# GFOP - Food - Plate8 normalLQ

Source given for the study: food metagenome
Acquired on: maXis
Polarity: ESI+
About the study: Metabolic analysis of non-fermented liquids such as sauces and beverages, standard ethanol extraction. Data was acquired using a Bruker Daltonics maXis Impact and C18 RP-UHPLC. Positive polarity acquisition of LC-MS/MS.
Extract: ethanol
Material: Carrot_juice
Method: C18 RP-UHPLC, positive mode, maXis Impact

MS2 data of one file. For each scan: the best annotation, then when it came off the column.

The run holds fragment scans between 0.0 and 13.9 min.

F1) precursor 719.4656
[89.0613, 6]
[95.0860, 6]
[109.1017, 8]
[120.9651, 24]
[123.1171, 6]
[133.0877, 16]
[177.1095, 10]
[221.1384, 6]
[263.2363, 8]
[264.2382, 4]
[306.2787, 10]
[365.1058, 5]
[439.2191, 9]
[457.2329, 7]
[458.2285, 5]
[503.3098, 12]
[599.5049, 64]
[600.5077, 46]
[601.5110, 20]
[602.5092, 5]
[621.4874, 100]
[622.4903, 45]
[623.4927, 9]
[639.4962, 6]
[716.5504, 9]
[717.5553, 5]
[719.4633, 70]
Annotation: Ion C39H69NaO8P+, likely [M+Na]+ of C39H69O8P; structure open. Likely class: Glycerophospholipids. (p = 0.95). Observed at 8.41 min.
Assigned peaks: 719.4633 precursor; 639.4962 C39H68NaO5+ loss of HPO3; 621.4874 C39H66NaO4+ loss of H3PO4; 503.3098 C24H49NaO7P+; 263.2363 C18H31O+; 123.1171 C9H15+; 109.1017 C8H13+; 95.0860 C7H11+

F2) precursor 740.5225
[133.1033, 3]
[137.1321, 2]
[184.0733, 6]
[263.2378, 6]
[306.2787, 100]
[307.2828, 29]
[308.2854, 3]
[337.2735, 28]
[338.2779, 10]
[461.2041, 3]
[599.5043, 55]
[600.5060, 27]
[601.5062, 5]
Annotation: Ion formula C41H75NO8P+; adduct and structure open. (p = 1.00). Observed at 8.33 min.
Assigned peaks: 599.5043 C39H67O4+ loss of C2H8NO4P; 337.2735 C21H37O3+; 306.2787 C20H36NO+; 263.2378 C18H31O+; 184.0733 C5H15NO4P+

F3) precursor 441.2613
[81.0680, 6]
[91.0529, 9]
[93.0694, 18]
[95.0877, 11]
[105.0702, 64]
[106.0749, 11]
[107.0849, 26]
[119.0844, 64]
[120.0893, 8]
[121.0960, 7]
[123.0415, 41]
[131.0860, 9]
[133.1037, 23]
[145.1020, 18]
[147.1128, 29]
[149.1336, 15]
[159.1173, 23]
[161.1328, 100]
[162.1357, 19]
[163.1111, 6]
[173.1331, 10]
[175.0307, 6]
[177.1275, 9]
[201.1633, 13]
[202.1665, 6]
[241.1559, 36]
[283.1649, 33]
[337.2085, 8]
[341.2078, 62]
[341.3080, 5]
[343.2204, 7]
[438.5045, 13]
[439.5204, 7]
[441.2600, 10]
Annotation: Ion C25H38NaO5+, likely [M+Na]+ of C25H38O5; structure open. (p = 0.97). Observed at 8.05 min.
Assigned peaks: 441.2600 precursor; 341.2078 C20H30NaO3+ loss of C5H8O2; 241.1559 C15H22NaO+; 201.1633 C15H21+; 177.1275 C12H17O+; 173.1331 C13H17+; 163.1111 C11H15O+; 161.1328 C12H17+; 159.1173 C12H15+; 145.1020 C11H13+; 131.0860 C10H11+; 123.0415 C5H8NaO2+; 107.0849 C8H11+; 105.0702 C8H9+; 93.0694 C7H9+
Ranked candidates for C25H38O5 [M+Na]+: CC=C(C)C(=O)OC1C=C(C)CCC=C(C)CC(OC(=O)C(C)=CC)C1C(C)(C)O (16%); C=C(C)C1CC2(C)C(C)CC(OC(=O)C(C)=CC)CC2C(OC(=O)C(C)=CC)C1O (8%); something else (76%)

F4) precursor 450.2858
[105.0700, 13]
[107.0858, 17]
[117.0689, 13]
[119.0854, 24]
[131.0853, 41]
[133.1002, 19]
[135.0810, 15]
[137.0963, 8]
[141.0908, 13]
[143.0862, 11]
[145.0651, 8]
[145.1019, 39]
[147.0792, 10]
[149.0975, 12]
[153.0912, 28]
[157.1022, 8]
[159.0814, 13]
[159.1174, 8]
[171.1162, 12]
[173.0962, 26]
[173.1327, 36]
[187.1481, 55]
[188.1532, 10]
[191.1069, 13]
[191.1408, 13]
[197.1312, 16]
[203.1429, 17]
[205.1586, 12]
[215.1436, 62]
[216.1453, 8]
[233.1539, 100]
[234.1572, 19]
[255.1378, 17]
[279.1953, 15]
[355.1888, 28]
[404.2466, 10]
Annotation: Ion C25H40NO6+, likely [M+NH4]+ of C25H36O6; structure open. (p = 0.92). Observed at 7.84 min.
Assigned peaks: 355.1888 C22H27O4+ loss of C3H13NO2; 279.1953 C17H27O3+ loss of C8H13NO3; 233.1539 C15H21O2+; 215.1436 C15H19O+; 205.1586 C14H21O+; 203.1429 C14H19O+; 191.1069 C12H15O2+; 187.1481 C14H19+; 173.1327 C13H17+; 173.0962 C12H13O+; 171.1162 C13H15+; 159.1174 C12H15+; 153.0912 C9H13O2+; 145.1019 C11H13+; 145.0651 C10H9O+; 143.0862 C11H11+; 141.0908 C8H13O2+; 137.0963 C9H13O+; 135.0810 C9H11O+; 133.1002 C10H13+; 131.0853 C10H11+; 119.0854 C9H11+; 117.0689 C9H9+; 107.0858 C8H11+; 105.0700 C8H9+

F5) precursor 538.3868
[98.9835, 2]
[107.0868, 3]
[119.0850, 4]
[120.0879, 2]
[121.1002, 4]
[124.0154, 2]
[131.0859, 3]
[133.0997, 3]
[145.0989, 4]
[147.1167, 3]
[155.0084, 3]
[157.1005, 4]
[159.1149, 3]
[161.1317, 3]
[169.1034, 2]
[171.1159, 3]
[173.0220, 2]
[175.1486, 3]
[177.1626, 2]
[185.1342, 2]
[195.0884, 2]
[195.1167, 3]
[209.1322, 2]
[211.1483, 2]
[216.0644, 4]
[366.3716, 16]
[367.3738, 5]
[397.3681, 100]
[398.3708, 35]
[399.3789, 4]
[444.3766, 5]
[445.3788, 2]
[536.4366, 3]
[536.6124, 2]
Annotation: Fragments are those of a lysophosphatidylethanolamine. Mass fits LPE 22:0, C27H56NO7P, as [M+H]+. Observed at 8.92 min.
Assigned peaks: 397.3681 C25H49O3+ loss of C2H8NO4P; 366.3716 C24H48NO+ loss of C3H9O6P; 157.1005 C12H13+; 119.0850 C9H11+

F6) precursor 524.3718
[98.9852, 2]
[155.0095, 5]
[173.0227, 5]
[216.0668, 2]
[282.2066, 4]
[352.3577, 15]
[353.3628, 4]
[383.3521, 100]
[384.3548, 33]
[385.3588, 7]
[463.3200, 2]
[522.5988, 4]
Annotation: LPE 21:0, C26H54NO7P, [M+H]+; lysophosphatidylethanolamine by its class-specific fragments. Branching and the place of the chain on the backbone are not determined. Observed at 8.56 min.
Assigned peaks: 383.3521 C24H47O3+ loss of C2H8NO4P; 352.3577 C23H46NO+ loss of C3H9O6P; 282.2066 C16H28NO3+; 155.0095 C3H8O5P+

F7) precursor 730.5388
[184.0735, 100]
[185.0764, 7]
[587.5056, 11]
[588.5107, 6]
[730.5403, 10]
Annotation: PC 32:2, C40H76NO8P, [M+H]+; phosphatidylcholine by its class-specific fragments. Observed at 9.01 min.
Assigned peaks: 730.5403 precursor; 588.5107 C34H71NO4P+ loss of C6H6O4; 184.0735 C5H15NO4P+

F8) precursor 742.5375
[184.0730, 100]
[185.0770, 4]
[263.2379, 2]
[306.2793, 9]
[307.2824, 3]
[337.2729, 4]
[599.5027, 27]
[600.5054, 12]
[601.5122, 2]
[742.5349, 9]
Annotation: Ion formula C41H77NO8P+; adduct and structure open. (p = 0.98). Observed at 8.98 min.
Assigned peaks: 742.5349 precursor; 599.5027 C39H67O4+ loss of C2H10NO4P; 337.2729 C21H37O3+; 306.2793 C20H36NO+; 184.0730 C5H15NO4P+

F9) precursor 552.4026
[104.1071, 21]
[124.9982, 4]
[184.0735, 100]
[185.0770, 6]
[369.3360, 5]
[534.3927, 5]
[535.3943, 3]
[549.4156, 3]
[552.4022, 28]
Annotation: LPC 20:0, C28H58NO7P, [M+H]+; lysophosphatidylcholine by its class-specific fragments. Branching and the place of the chain on the backbone are not determined. Observed at 8.33 min.
Assigned peaks: 552.4022 precursor; 534.3927 C28H57NO6P+ loss of H2O; 369.3360 C23H45O3+ loss of C5H14NO4P; 184.0735 C5H15NO4P+; 104.1071 C5H14NO+

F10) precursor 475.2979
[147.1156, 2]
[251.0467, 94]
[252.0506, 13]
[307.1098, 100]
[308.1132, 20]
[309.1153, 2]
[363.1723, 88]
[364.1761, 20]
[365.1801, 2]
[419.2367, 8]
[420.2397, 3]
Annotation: Ion C28H44O4P+, likely [M+H]+ of C28H43O4P; structure open. Likely class: Organic phosphoric acids and derivatives. (p = 0.90). Observed at 8.21 min.
Assigned peaks: 363.1723 C20H28O4P+ loss of C8H16; 307.1098 C16H20O4P+ loss of C12H24; 251.0467 C12H12O4P+
Ranked candidates for C28H43O4P [M+H]+: bis(2,4-ditert-butylphenyl) hydrogen phosphate, CC(C)(C)c1ccc(OP(=O)(O)Oc2ccc(C(C)(C)C)cc2C(C)(C)C)c(C(C)(C)C)c1 (30%); bis(2,6-ditert-butylphenyl) hydrogen phosphate, CC(C)(C)c1cccc(C(C)(C)C)c1OP(=O)(O)Oc1c(C(C)(C)C)cccc1C(C)(C)C (7%); CC(C)(C)CC(C)(C)c1ccc(OP(=O)(O)Oc2ccc(C(C)(C)CC(C)(C)C)cc2)cc1 (4%); bis(3,5-ditert-butylphenyl) hydrogen phosphate, CC(C)(C)c1cc(OP(=O)(O)Oc2cc(C(C)(C)C)cc(C(C)(C)C)c2)cc(C(C)(C)C)c1 (3%); something else (56%)

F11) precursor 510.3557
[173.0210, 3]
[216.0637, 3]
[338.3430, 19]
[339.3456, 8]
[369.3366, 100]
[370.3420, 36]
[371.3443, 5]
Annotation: lysophosphatidylethanolamine; LPE 20:0; C25H52NO7P; [M+H]+. Observed at 8.23 min.
Assigned peaks: 369.3366 C23H45O3+ loss of C2H8NO4P

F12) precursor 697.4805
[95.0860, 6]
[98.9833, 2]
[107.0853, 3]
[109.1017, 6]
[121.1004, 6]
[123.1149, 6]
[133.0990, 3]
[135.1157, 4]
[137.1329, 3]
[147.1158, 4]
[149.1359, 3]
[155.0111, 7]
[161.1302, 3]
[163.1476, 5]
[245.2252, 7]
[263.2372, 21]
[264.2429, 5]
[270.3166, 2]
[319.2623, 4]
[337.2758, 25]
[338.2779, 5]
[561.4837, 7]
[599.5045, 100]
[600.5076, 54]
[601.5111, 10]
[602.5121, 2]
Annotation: Ion C39H70O8P+, likely [M+H]+ of C39H69O8P; structure open. Likely class: Glycerophospholipids. (p = 0.97). Observed at 7.97 min.
Assigned peaks: 599.5045 C39H67O4+ loss of H3PO4; 263.2372 C18H31O+; 245.2252 C18H29+; 163.1476 C12H19+; 155.0111 C3H8O5P+; 121.1004 C9H13+; 109.1017 C8H13+; 95.0860 C7H11+

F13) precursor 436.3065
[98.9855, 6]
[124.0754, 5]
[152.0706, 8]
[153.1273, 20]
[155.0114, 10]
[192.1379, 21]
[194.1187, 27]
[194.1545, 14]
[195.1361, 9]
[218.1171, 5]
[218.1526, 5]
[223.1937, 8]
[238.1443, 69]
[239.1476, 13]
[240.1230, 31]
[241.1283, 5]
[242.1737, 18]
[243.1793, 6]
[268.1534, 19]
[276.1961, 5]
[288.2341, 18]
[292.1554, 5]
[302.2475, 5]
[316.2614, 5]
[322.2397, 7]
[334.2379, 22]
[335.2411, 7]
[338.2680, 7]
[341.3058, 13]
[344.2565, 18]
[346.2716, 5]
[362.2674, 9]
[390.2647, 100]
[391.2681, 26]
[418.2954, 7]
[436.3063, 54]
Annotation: Ion C25H42NO5+, likely [M+H]+ of C25H41NO5; structure open. (p = 0.82). Observed at 8.18 min.
Assigned peaks: 436.3063 precursor; 418.2954 C25H40NO4+ loss of H2O; 390.2647 C23H36NO4+ loss of C2H6O; 362.2674 C22H36NO3+ loss of C3H6O2; 344.2565 C22H34NO2+ loss of C3H8O3; 338.2680 C20H36NO3+ loss of C5H6O2; 334.2379 C20H32NO3+ loss of C5H10O2; 302.2475 C20H32NO+ loss of C5H10O4; 292.1554 C16H22NO4+ loss of C9H20O; 276.1961 C17H26NO2+ loss of C8H16O3; 268.1534 C14H22NO4+ loss of C11H20O; 242.1737 C13H24NO3+ loss of C12H18O2; 240.1230 C12H18NO4+ loss of C13H24O; 238.1443 C13H20NO3+ loss of C12H22O2; 218.1171 C13H16NO2+; 194.1545 C12H20NO+; 192.1379 C12H18NO+; 153.1273 C10H17O+; 152.0706 C8H10NO2+; 124.0754 C7H10NO+

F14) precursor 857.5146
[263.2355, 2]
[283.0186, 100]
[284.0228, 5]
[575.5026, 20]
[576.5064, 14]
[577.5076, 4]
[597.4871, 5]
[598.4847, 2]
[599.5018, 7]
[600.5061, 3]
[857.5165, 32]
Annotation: Ion C43H79NaO13P+, likely [M+Na]+ of C43H79O13P; structure open. (p = 0.99). Observed at 8.67 min.
Assigned peaks: 857.5165 precursor; 283.0186 C6H13NaO9P+

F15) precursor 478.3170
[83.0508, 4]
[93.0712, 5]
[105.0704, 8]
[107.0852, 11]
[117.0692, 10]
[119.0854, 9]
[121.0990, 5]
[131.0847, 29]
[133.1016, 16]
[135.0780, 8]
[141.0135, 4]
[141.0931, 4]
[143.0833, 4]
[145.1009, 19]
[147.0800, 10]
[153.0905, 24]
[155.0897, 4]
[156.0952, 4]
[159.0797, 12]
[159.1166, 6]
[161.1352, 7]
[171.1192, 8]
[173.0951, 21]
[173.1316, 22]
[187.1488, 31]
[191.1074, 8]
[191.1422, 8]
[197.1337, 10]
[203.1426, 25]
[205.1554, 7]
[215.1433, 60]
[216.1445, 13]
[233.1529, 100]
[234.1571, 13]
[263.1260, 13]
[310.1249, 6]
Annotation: Ion C27H44NO6+, likely [M+NH4]+ of C27H40O6; structure open. Likely class: Prenol lipids. (p = 0.92). Observed at 7.83 min.
Assigned peaks: 233.1529 C15H21O2+; 215.1433 C15H19O+; 203.1426 C14H19O+; 191.1422 C13H19O+; 191.1074 C12H15O2+; 187.1488 C14H19+; 173.1316 C13H17+; 173.0951 C12H13O+; 159.1166 C12H15+; 159.0797 C11H11O+; 153.0905 C9H13O2+; 147.0800 C10H11O+; 145.1009 C11H13+; 133.1016 C10H13+; 131.0847 C10H11+; 119.0854 C9H11+; 117.0692 C9H9+; 107.0852 C8H11+; 105.0704 C8H9+

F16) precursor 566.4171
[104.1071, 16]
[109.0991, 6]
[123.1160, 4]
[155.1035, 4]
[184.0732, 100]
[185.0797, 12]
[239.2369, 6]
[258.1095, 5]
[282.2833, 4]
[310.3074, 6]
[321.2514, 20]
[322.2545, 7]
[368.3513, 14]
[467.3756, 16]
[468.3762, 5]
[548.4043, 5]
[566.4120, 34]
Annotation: LPC 21:0, C29H60NO7P, [M+H]+; lysophosphatidylcholine by its class-specific fragments. Observed at 8.68 min.
Assigned peaks: 566.4120 precursor; 548.4043 C29H59NO6P+ loss of H2O; 368.3513 C23H46NO2+ loss of C6H15O5P; 258.1095 C8H21NO6P+; 239.2369 C16H31O+; 185.0797 C9H13O4+; 184.0732 C5H15NO4P+; 123.1160 C9H15+; 104.1071 C5H14NO+
